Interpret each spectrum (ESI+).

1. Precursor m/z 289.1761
130.0496: 999 "C5H8NO3+ (loss of C8H17NO2)", 118.1224: 688 "C6H16NO+ (loss of C7H9NO4)", 184.1333: 575 "C10H18NO2+ (loss of C3H7NO3)", 84.0441: 493 "C4H6NO+", 83.0852: 216 "C6H11+", 128.0704: 180 "C6H10NO2+ (loss of C7H15NO3)", 83.0600: 176 "C4H7N2+", 129.0657: 146 "C5H9N2O2+ (loss of C8H16O3)", 100.1118: 145 "C6H14N+ (loss of C7H11NO5)", 229.1552: 108 "C11H21N2O3+ (loss of C2H4O2)"
ID: Ion C13H25N2O5+, likely [M+H]+ of C13H24N2O5; structure open. Class: Carboxylic acids and derivatives. tR 3.4 min.

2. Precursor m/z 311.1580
311.1584: 999 "precursor", 194.0424: 925 "C7H9NNaO4+ (loss of C6H15NO)", 223.1417: 371 "C10H20N2NaO2+ (loss of C3H4O3)", 152.0314: 278 "C5H7NNaO3+ (loss of C8H17NO2)", 140.1048: 256 "C6H15NNaO+ (loss of C7H9NO4)", 166.0858: 143 "C9H12NO2+ (loss of C4H12NNaO3)", 70.0650: 103 "C4H8N+", 136.0754: 83 "C8H10NO+ (loss of C5H14NNaO4)", 183.1495: 81 "C10H19N2O+ (loss of C3H5NaO4)", 212.0509: 73
ID: Ion C13H24N2NaO5+, likely [M+Na]+ of C13H24N2O5; structure open. Class: Carboxylic acids and derivatives. tR 3.4 min.

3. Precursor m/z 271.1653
83.0601: 999 "C4H7N2+ (loss of C9H16O4)", 129.0658: 872 "C5H9N2O2+ (loss of C8H14O2)", 83.0852: 469 "C6H11+ (loss of C7H12N2O4)", 100.1118: 292 "C6H14N+ (loss of C7H9NO4)", 271.1647: 194 "precursor", 111.0552: 154 "C5H7N2O+ (loss of C8H16O3)", 229.1555: 147, 84.0441: 138 "C4H6NO+ (loss of C9H17NO3)", 56.0495: 113 "C3H6N+", 183.1493: 109 "C10H19N2O+ (loss of C3H4O3)"
ID: Ion C13H23N2O4+, likely [M+H]+ of C13H22N2O4; structure open. Class: Carboxylic acids and derivatives. tR 3.4 min.

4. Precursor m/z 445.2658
86.0961: 999 "C5H12N+", 185.1649: 313 "C10H21N2O+", 157.1333: 240 "C8H17N2O+", 261.1445: 163 "C11H21N2O5+ (loss of C9H16N2O2)", 233.1499: 114 "C10H21N2O4+", 213.1600: 111 "C11H21N2O2+", 72.0805: 100 "C4H10N+", 185.1284: 98 "C9H17N2O2+", 215.1392: 82 "C10H19N2O3+", 148.0602: 80 "C5H10NO4+"
ID: Ion C20H37N4O7+, likely [M+H]+ of C20H36N4O7; structure open. tR 3.4 min.

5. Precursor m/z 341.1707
236.1283: 999 "C13H18NO3+ (loss of C3H7NO3)", 249.1600: 718 "C14H21N2O2+ (loss of C2H4O4)", 295.1658: 574 "C15H23N2O4+ (loss of CH2O2)", 152.1068: 502 "C9H14NO+ (loss of C7H11NO5)", 190.1225: 353 "C12H16NO+ (loss of C4H9NO5)", 211.1441: 319 "C11H19N2O2+ (loss of C5H6O4)", 218.1181: 249 "C13H16NO2+ (loss of C3H9NO4)", 282.1338: 214 "C14H20NO5+ (loss of C2H5NO)", 253.1545: 161 "C13H21N2O3+ (loss of C3H4O3)", 277.1556: 157
ID: Ion C16H25N2O6+, likely [M+H]+ of C16H24N2O6; structure open. Class: Carboxylic acids and derivatives. tR 3.4 min.

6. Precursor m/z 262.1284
86.0967: 999 "C5H12N+ (loss of C6H8O6)", 85.0287: 376 "C4H5O2+ (loss of C7H15NO4)", 132.1027: 105 "C6H14NO2+ (loss of C5H6O4)", 69.0701: 80 "C5H9+ (loss of C6H11NO6)", 57.0337: 60 "C3H5O+", 170.1188: 23, 131.0346: 19, 216.1248: 13
ID: Ion C11H20NO6+, likely [M+H]+ of C11H19NO6; structure open. Class: Carboxylic acids and derivatives. tR 3.4 min.
Chance of each structure for C11H19NO6 [M+H]+: CC(C)CC(NC(=O)CCC(O)C(=O)O)C(=O)O (in silico): 15%; other: 85%

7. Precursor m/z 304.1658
72.0804: 999 "C4H10N+", 188.0706: 720 "C11H10NO2+ (loss of C5H12N2O)", 146.0599: 177 "C9H8NO+ (loss of C7H14N2O2)", 205.0973: 127 "C11H13N2O2+ (loss of C5H9NO)", 159.0915: 51 "C10H11N2+ (loss of C6H11NO3)", 127.0863: 37 "C6H11N2O+ (loss of C10H11NO2)", 144.0808: 33 "C10H10N+ (loss of C6H12N2O3)", 132.0809: 22 "C9H10N+ (loss of C7H12N2O3)", 226.8937: 22, 130.0651: 17 "C9H8N+ (loss of C7H14N2O3)"
ID: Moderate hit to Val-trp, CC(C)C(N)C(=O)NC(Cc1c[nH]c2ccccc12)C(=O)O; C16H21N3O3 as [M+H]+. The formula is firmer than the structure. Class: Organic acids and derivatives / Carboxylic acids and derivatives. tR 3.5 min.

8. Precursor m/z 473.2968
86.0961: 999 "C5H12N+", 185.1649: 562 "C10H21N2O+", 261.1446: 534 "C11H21N2O5+", 213.1600: 322 "C11H21N2O2+", 72.0805: 157 "C4H10N+", 148.0604: 136 "C5H10NO4+", 70.0647: 90 "C4H8N+", 255.1351: 56, 227.1368: 50, 69.0695: 49 "C5H9+"
ID: Ion C22H41N4O7+, likely [M+H]+ of C22H40N4O7; structure open. tR 3.5 min.

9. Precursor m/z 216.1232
86.0961: 999 "C5H12N+ (loss of C5H6O4)", 85.0281: 280 "C4H5O2+ (loss of C6H13NO2)", 69.0696: 214 "C5H9+ (loss of C5H9NO4)", 57.0333: 87 "C3H5O+ (loss of C7H13NO3)", 114.0911: 42, 84.0805: 38, 121.0647: 36, 84.0441: 36 "C4H6NO+ (loss of C6H12O3)", 142.0865: 34, 170.1180: 31 "C9H16NO2+ (loss of CH2O2)"
ID: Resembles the [M+H]+ spectrum of 2-(3-carboxypropanoylamino)-3-methylpentanoic acid (CCC(C)C(NC(=O)CCC(=O)O)C(=O)O, m/z 232.1179); the precursor differs by -O. Likely C10H17NO4, observed as [M+H]+. The link is tentative. tR 3.5 min.

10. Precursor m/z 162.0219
68.0492: 999 "C4H6N+ (loss of CH2O3S)", 116.0163: 705 "C4H6NOS+ (loss of CH2O2)", 74.0234: 576 "C2H4NO2+ (loss of C3H4OS)", 55.0176: 261 "C3H3O+ (loss of C2H5NO2S)", 74.0055: 259 "C2H4NS+ (loss of C3H4O3)", 120.9951: 250 "C3H5O3S+ (loss of C2H3N)", 74.9896: 235 "C2H3OS+ (loss of C3H5NO2)", 127.0181: 226, 115.9699: 224, 97.9592: 139
ID: Composition C5H8NO3S+; not identified further. Class: Carboxylic acids and derivatives. tR 3.5 min.

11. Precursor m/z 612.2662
231.0980: 999 "C9H15N2O5+", 136.0756: 278 "C8H10NO+", 219.1132: 122 "C12H15N2O2+", 120.0809: 103 "C8H10N+", 191.1184: 103 "C11H15N2O+", 394.1577: 88, 213.1243: 70, 175.1575: 54, 209.7962: 51
ID: Ion C30H38N5O9+, likely [M+H]+ of C30H37N5O9; structure open. tR 3.5 min.
Chance of each structure for C30H37N5O9 [M+H]+: CC(N)C(=O)NC(Cc1ccccc1)C(=O)NC(Cc1ccc(O)cc1)C(=O)N1CCCC1C(=O)NC(CC(=O)O)C(=O)O (in silico): 11%; CC(NC(=O)C(N)Cc1ccccc1)C(=O)NC(Cc1ccc(O)cc1)C(=O)N1CCCC1C(=O)NC(CC(=O)O)C(=O)O (in silico): 3%; other: 86%

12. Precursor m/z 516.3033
217.1185: 999 "C9H17N2O4+", 70.0650: 339 "C4H8N+", 159.1128: 215 "C7H15N2O2+", 86.0963: 153 "C5H12N+", 187.1078: 115 "C8H15N2O3+", 330.2028: 57, 199.1077: 42 "C9H15N2O3+", 72.0807: 37, 300.1920: 26, 171.1488: 20
ID: Ion C23H42N5O8+, likely [M+H]+ of C23H41N5O8; structure open. Class: Polypeptides. tR 3.5 min.

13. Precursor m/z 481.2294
120.0806: 999 "C8H10N+", 265.1553: 435, 189.0868: 304 "C7H13N2O4+", 217.0820: 269 "C8H13N2O5+", 154.0499: 75 "C7H8NO3+", 70.0650: 71 "C4H8N+", 126.0548: 68 "C6H8NO2+", 171.0778: 55, 72.0805: 55 "C4H10N+", 118.0861: 51 "C5H12NO2+"
ID: Ion C22H33N4O8+, likely [M+H]+ of C22H32N4O8; structure open. Class: Polypeptides. tR 3.5 min.

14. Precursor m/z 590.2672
201.1234: 999 "C9H17N2O3+", 344.1452: 507 "C14H22N3O7+", 229.1186: 310 "C10H17N2O4+", 86.0964: 272 "C5H12N+", 247.1290: 91 "C10H19N2O5+", 183.1130: 51 "C9H15N2O2+", 457.2299: 48, 326.1346: 33, 429.2362: 32, 88.0394: 21
ID: Ion C24H40N5O12+, likely [M+H]+ of C24H39N5O12; structure open. tR 3.5 min.

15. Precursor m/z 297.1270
104.0527: 999 "C4H10NS+ (loss of C10H11NO3)", 61.0105: 656 "C2H5S+", 120.0807: 422 "C8H10N+ (loss of C6H11NO3S)", 166.0863: 134 "C9H12NO2+ (loss of C5H9NOS)", 74.0598: 65 "C3H8NO+", 175.0860: 31 "C10H11N2O+ (loss of C4H10O2S)", 123.0793: 28, 91.0543: 27 "C7H7+", 249.1242: 23, 122.0709: 20
ID: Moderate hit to H-Met-Phe-OH, CSCCC(N)C(=O)NC(Cc1ccccc1)C(=O)O; C14H20N2O3S as [M+H]+. The formula is firmer than the structure. Compound class: Organic acids and derivatives / Carboxylic acids and derivatives. tR 3.6 min.

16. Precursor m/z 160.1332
55.0541: 999 "C4H7+ (loss of C4H11NO2)", 118.1226: 547 "C6H16NO+ (loss of C2H2O)", 83.0853: 253 "C6H11+ (loss of C2H7NO2)", 104.0574: 239, 60.0442: 189 "C2H6NO+ (loss of C6H12O)", 100.1119: 144 "C6H14N+ (loss of C2H4O2)", 132.0525: 94, 103.0541: 67, 58.0650: 50 "C3H8N+ (loss of C5H10O2)", 96.0523: 35
ID: Composition C8H18NO2+; not identified further. tR 3.6 min.

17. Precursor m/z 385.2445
70.0650: 999 "C4H8N+", 215.1394: 579 "C10H19N2O3+ (loss of C8H14N2O2)", 229.1552: 185 "C11H21N2O3+ (loss of C7H12N2O2)", 143.1181: 112 "C7H15N2O+", 86.0963: 83 "C5H12N+", 72.0807: 58 "C4H10N+", 127.0863: 58 "C6H11N2O+", 169.1344: 42, 155.0809: 35, 129.1020: 24
ID: Ion C18H33N4O5+, likely [M+H]+ of C18H32N4O5; structure open. Class: Polypeptides. tR 3.6 min.
Chance of each structure for C18H32N4O5 [M+H]+: CC(C)CC(NC(=O)C1CCCN1C(=O)CNC(=O)C(N)C(C)C)C(=O)O (in silico): 4%; CCC(C)C(NC(=O)C1CCCN1C(=O)CNC(=O)C(N)C(C)C)C(=O)O (in silico): 4%; CCC(C)C(NC(=O)C1CCCN1C(=O)C(NC(=O)CN)C(C)C)C(=O)O (in silico): 3%; other: 89%

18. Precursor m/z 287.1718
70.0649: 999 "C4H8N+", 57.0697: 212 "C4H9+", 116.0704: 210 "C5H10NO2+ (loss of C7H13N3O2)", 112.0868: 148 "C5H10N3+ (loss of C7H13NO4)", 287.1721: 121 "precursor", 72.0805: 103 "C4H10N+", 115.0864: 91 "C5H11N2O+ (loss of C7H12N2O3)", 60.0554: 78, 158.0917: 76 "C6H12N3O2+ (loss of C6H11NO2)", 228.1235: 76 "C11H18NO4+ (loss of CH5N3)"
ID: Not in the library, but it fragments like Arg-C5:0 (CCCCC(=O)NC(CCCNC(=N)N)C(=O)O) offset by +27.9949 = +CO. Likely C12H22N4O4, observed as [M+H]+. The link is tentative. tR 3.6 min.

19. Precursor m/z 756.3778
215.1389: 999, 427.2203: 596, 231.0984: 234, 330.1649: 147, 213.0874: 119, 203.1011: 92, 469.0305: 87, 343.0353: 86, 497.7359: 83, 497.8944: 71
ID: No confident match or formula. tR 3.6 min.

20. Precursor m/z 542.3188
215.1393: 999 "C10H19N2O3+", 330.1663: 257 "C14H24N3O6+", 72.0806: 198 "C4H10N+", 185.0919: 138 "C8H13N2O3+", 185.1647: 127 "C10H21N2O+", 86.0959: 101 "C5H12N+", 213.0867: 72 "C9H13N2O4+", 328.1862: 59 "C15H26N3O5+", 169.1337: 43 "C9H17N2O+", 429.4669: 41
ID: Ion C25H44N5O8+, likely [M+H]+ of C25H43N5O8; structure open. Class: Polypeptides. tR 3.6 min.
Chance of each structure for C25H43N5O8 [M+H]+: CCC(C)C(NC(=O)C(N)C(C)C)C(=O)NC(CC(=O)O)C(=O)N1CCCC1C(=O)NC(C(=O)O)C(C)C (in silico): 6%; CC(C)CC(NC(=O)C(N)C(C)C)C(=O)NC(CC(=O)O)C(=O)N1CCCC1C(=O)NC(C(=O)O)C(C)C (in silico): 4%; other: 90%

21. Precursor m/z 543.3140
200.1393: 999 "C9H18N3O2+", 203.1028: 745, 228.1347: 357 "C10H18N3O3+", 86.0962: 297 "C5H12N+", 341.2189: 181, 183.1131: 86 "C9H15N2O2+", 132.1229: 47, 116.1272: 42
ID: Ion C24H43N6O8+, likely [M+H]+ of C24H42N6O8; structure open. Class: Polypeptides. tR 3.7 min.

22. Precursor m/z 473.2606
217.1183: 999 "C9H17N2O4+", 70.0647: 616 "C4H8N+", 86.0960: 340 "C5H12N+", 199.1075: 65 "C9H15N2O3+", 239.1391: 39, 330.2029: 27, 126.0546: 19, 211.1445: 14, 130.0496: 13, 183.1491: 11
ID: Composition C21H37N4O8+; not identified further. Class: Polypeptides. tR 3.7 min.

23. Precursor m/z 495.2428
495.2439: 999 "precursor", 394.1953: 672, 433.2432: 430, 86.0962: 196 "C5H12N+", 251.1368: 173 "C11H20N2NaO3+", 297.1421: 154 "C12H22N2NaO5+ (loss of C9H14N2O3)", 70.0649: 151 "C4H8N+", 389.2173: 151, 207.1126: 146 "C11H15N2O2+", 350.1682: 125 "C15H25N3NaO5+ (loss of C6H11NO3)"
ID: Ion C21H36N4NaO8+, likely [M+Na]+ of C21H36N4O8; structure open. Another ion of the same compound would help confirm this. tR 3.7 min.

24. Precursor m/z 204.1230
98.0598: 999 "C5H8NO+ (loss of C4H10O3)", 144.0656: 409 "C6H10NO3+ (loss of C3H8O)", 68.0493: 136 "C4H6N+ (loss of C5H12O4)", 58.0649: 114 "C3H8N+ (loss of C6H10O4)", 56.0493: 99 "C3H6N+ (loss of C6H12O4)", 189.1142: 83, 91.0144: 68, 100.0752: 66 "C5H10NO+ (loss of C4H8O3)", 102.0548: 66 "C4H8NO2+ (loss of C5H10O2)", 58.9119: 66
ID: Composition C9H18NO4+; not identified further. Class: Carboxylic acids and derivatives. tR 3.7 min.

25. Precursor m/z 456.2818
215.1391: 999 "C10H19N2O3+", 70.0648: 421 "C4H8N+", 214.1551: 201 "C10H20N3O2+", 196.1442: 161 "C10H18N3O+", 197.1282: 153 "C10H17N2O2+", 224.1398: 82 "C11H18N3O2+", 169.1332: 58 "C9H17N2O+", 242.1494: 53 "C11H20N3O3+", 84.0440: 51 "C4H6NO+", 86.0960: 45 "C5H12N+"
ID: Composition C21H38N5O6+; not identified further. tR 3.7 min.

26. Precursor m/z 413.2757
218.0766: 999 "C7H12N3O5+ (loss of C13H25N)", 229.1548: 869 "C11H21N2O3+ (loss of C9H16N2O2)", 70.0648: 733 "C4H8N+", 86.0961: 163 "C5H12N+", 183.1492: 51 "C10H19N2O+", 157.1329: 46 "C8H17N2O+", 258.0678: 36, 296.9210: 26, 209.0410: 26, 142.1169: 25
ID: Ion C20H37N4O5+, likely [M+H]+ of C20H36N4O5; structure open. Class: Polypeptides. tR 3.7 min.

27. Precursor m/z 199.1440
72.0810: 999 "C4H10N+ (loss of C6H9NO2)", 74.0967: 484 "C4H12N+ (loss of C6H7NO2)", 55.0544: 192 "C4H7+ (loss of C6H12N2O2)", 70.0653: 117 "C4H8N+ (loss of C6H11NO2)", 72.0445: 63 "C3H6NO+ (loss of C7H13NO)", 100.0759: 47 "C5H10NO+ (loss of C5H9NO)", 131.9757: 33, 83.0855: 29, 56.0495: 24, 70.0616: 22
ID: Composition C10H19N2O2+; not identified further. tR 3.7 min.
Chance of each structure: 3,6-Diisopropylpiperazine-2,5-dione, CC(C)C1NC(=O)C(C(C)C)NC1=O as [M+H]+: 18%; 3-propan-2-yl-6-propylpiperazine-2,5-dione, CCCC1NC(=O)C(C(C)C)NC1=O as [M+H]+: 4%; Valylvaline, CC(C)C(N)C(=O)NC(C(=O)O)C(C)C as [M+H-H2O]+: 4%; other: 74%

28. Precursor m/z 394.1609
120.0806: 999 "C8H10N+", 186.0914: 367 "C12H12NO+", 166.0861: 321 "C9H12NO2+", 136.0758: 241 "C8H10NO+", 249.1238: 173 "C13H17N2O3+ (loss of C5H7NO4)", 84.0440: 132 "C4H6NO+", 130.0495: 105 "C5H8NO3+", 72.0805: 97 "C4H10N+", 102.0546: 91 "C4H8NO2+", 86.0961: 86 "C5H12N+"
ID: Ion C18H24N3O7+, likely [M+H]+ of C18H23N3O7; structure open. tR 3.8 min.

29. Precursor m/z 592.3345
217.1183: 999 "C9H17N2O4+", 249.1597: 395 "C14H21N2O2+", 277.1549: 221 "C15H21N2O3+", 136.0756: 120 "C8H10NO+", 316.1872: 85, 86.0962: 72 "C5H12N+", 376.2239: 31, 217.0941: 29, 199.1067: 22, 250.7213: 22
ID: Ion C29H46N5O8+, likely [M+H]+ of C29H45N5O8; structure open. tR 3.8 min.
Chance of each structure for C29H45N5O8 [M+H]+: CC(C)CC(NC(=O)C(N)Cc1ccc(O)cc1)C(=O)NC(C(=O)N1CCCC1C(=O)NC(C(=O)O)C(C)O)C(C)C (in silico): 6%; CCC(C)C(NC(=O)C(N)Cc1ccc(O)cc1)C(=O)NC(C(=O)N1CCCC1C(=O)NC(C(=O)O)C(C)O)C(C)C (in silico): 5%; other: 89%

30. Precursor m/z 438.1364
104.0528: 999 "C4H10NS+", 150.0584: 957 "C5H12NO2S+", 216.0693: 588 "C9H14NO3S+", 133.0319: 511 "C5H9O2S+", 279.1016: 425, 168.0657: 412 "C8H10NO3+", 262.0746: 365 "C10H16NO5S+ (loss of C6H12N2O2S)", 271.0752: 328 "C11H15N2O4S+ (loss of C5H13NO3S)", 130.0499: 273 "C5H8NO3+", 84.0443: 245 "C4H6NO+"
ID: Ion C16H28N3O7S2+, likely [M+H]+ of C16H27N3O7S2; structure open. Class: Carboxylic acids and derivatives. tR 3.8 min.
Chance of each structure for C16H27N3O7S2 [M+H]+: CSCCC(NC(=O)CCC(NC(=O)C(CCSC)NC=O)C(=O)O)C(=O)O (in silico): 18%; other: 82%

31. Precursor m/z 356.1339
209.0810: 999 "C11H13O4+ (loss of C5H9NO4)", 86.0962: 877 "C5H12N+", 156.0654: 515 "C7H10NO3+", 84.0442: 369 "C4H6NO+", 132.1016: 307 "C6H14NO2+", 197.1281: 151, 113.0596: 141 "C6H9O2+", 356.1332: 88 "precursor", 174.0763: 87 "C7H12NO4+ (loss of C9H10O4)", 181.0872: 85
ID: Composition C16H22NO8+; not identified further. Class: Carboxylic acids and derivatives. tR 3.8 min.

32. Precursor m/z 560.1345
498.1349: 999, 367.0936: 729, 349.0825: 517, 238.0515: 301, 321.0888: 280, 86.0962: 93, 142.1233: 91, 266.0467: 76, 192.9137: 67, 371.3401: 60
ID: Unknown. tR 3.8 min.

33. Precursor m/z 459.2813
72.0805: 999 "C4H10N+", 171.1492: 729 "C9H19N2O+", 244.1374: 719, 243.1343: 717 "C11H19N2O4+", 172.1525: 507, 199.1440: 288 "C10H19N2O2+", 197.1284: 276 "C10H17N2O2+", 198.1315: 253, 73.0839: 234, 200.1470: 227
ID: Ion C21H39N4O7+, likely [M+H]+ of C21H38N4O7; structure open. tR 3.9 min.
Chance of each structure for C21H38N4O7 [M+H]+: CC(C)CC(NC(=O)C(CCC(=O)O)NC(=O)C(NC(=O)C(N)C(C)C)C(C)C)C(=O)O (in silico): 13%; CCC(C)C(NC(=O)C(CCC(=O)O)NC(=O)C(NC(=O)C(N)C(C)C)C(C)C)C(=O)O (in silico): 3%; other: 84%

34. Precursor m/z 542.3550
217.1184: 999 "C9H17N2O4+", 199.1803: 280 "C11H23N2O+", 227.1757: 238 "C12H23N2O2+", 86.0963: 147 "C5H12N+", 316.1855: 73 "C14H26N3O5+", 187.1075: 56 "C8H15N2O3+", 72.0806: 45 "C4H10N+", 369.1860: 40, 387.1976: 38, 217.1428: 27
ID: Ion C26H48N5O7+, likely [M+H]+ of C26H47N5O7; structure open. Class: Polypeptides. tR 3.9 min.

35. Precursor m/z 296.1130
120.0806: 999 "C8H10N+ (loss of C6H8O6)", 85.0280: 151 "C4H5O2+", 166.0860: 140 "C9H12NO2+ (loss of C5H6O4)", 121.0838: 66, 57.0335: 56 "C3H5O+", 70.0650: 49 "C4H8N+", 131.0483: 42 "C9H7O+ (loss of C5H11NO5)", 134.0958: 37, 76.9047: 35, 173.7876: 34
ID: Ion C14H18NO6+, likely [M+H]+ of C14H17NO6; structure open. Class: Carboxylic acids and derivatives. tR 3.9 min.
Chance of each structure for C14H17NO6 [M+H]+: O=C(CCC(O)C(=O)O)NC(Cc1ccccc1)C(=O)O (in silico): 20%; 2-[[(1R)-1-carboxy-2-phenylethyl]amino]pentanedioic acid, O=C(O)CCC(NC(Cc1ccccc1)C(=O)O)C(=O)O: 3%; other: 77%

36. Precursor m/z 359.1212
86.0967: 999 "C5H12N+", 201.1244: 435 "C12H18NaO+ (loss of C4H2N2O5)", 212.0549: 188 "C9H10NO5+ (loss of C7H10NNaO)", 132.1026: 133 "C6H14NO2+", 183.1143: 132, 213.0579: 129, 70.0654: 126 "C4H8N+", 201.1436: 87, 229.1193: 75 "C13H18NaO2+ (loss of C3H2N2O4)", 247.1305: 62 "C13H20NaO3+ (loss of C3N2O3)"
ID: Ion C16H20N2NaO6+, likely [M+Na]+ of C16H20N2O6; structure open. Class: Carboxylic acids and derivatives. Another ion of the same compound would help confirm this. tR 3.9 min.

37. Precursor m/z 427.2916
215.1394: 999 "C10H19N2O3+", 70.0649: 983 "C4H8N+", 229.1551: 581 "C11H21N2O3+ (loss of C10H18N2O2)", 72.0806: 216 "C4H10N+", 185.1644: 112 "C10H21N2O+", 86.0962: 97 "C5H12N+", 171.1497: 62 "C9H19N2O+", 129.0545: 53 "C6H9O3+", 101.0596: 47 "C5H9O2+"
ID: Ion C21H39N4O5+, likely [M+H]+ of C21H38N4O5; structure open. tR 3.9 min.
Chance of each structure for C21H38N4O5 [M+H]+: CC(C)CC(NC(=O)C(N)C(C)C)C(=O)N1CCCC1C(=O)NC(C(=O)O)C(C)C: 15%; CCC(C)C(NC(=O)C(N)C(C)C)C(=O)N1CCCC1C(=O)NC(C(=O)O)C(C)C (in silico): 7%; other: 78%

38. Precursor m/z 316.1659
86.0962: 999 "C5H12N+", 144.0807: 785 "C10H10N+ (loss of C7H12N2O3)", 157.1335: 421 "C8H17N2O+ (loss of C9H5NO2)", 156.0807: 114 "C11H10N+ (loss of C6H12N2O3)", 171.0916: 104 "C11H11N2+ (loss of C6H11NO3)", 182.0600: 80 "C12H8NO+ (loss of C5H14N2O2)", 127.0866: 65 "C6H11N2O+ (loss of C11H11NO2)", 170.0600: 62 "C11H8NO+ (loss of C6H14N2O2)", 132.1020: 50 "C6H14NO2+ (loss of C11H8N2O)", 99.0913: 43 "C5H11N2+"
ID: Ion C17H22N3O3+, likely [M+H]+ of C17H21N3O3; structure open. Class: Carboxylic acids and derivatives. tR 3.9 min.
Chance of each structure for C17H21N3O3 [M+H]+: CC(C)C(NC(=O)C1Cc2c([nH]c3ccccc23)CN1)C(=O)O (in silico): 20%; CC(C)C(NC(=O)N1CCc2c([nH]c3ccccc23)C1)C(=O)O: 4%; other: 76%

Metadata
Organism: Amycolatopsis japonicum
Mass spectrometer: Orbitrap ID-X
Preparation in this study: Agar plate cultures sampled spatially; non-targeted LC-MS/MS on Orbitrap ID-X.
Run details: setting: agar plate; genotype: EDDS gene deletion mutant
Data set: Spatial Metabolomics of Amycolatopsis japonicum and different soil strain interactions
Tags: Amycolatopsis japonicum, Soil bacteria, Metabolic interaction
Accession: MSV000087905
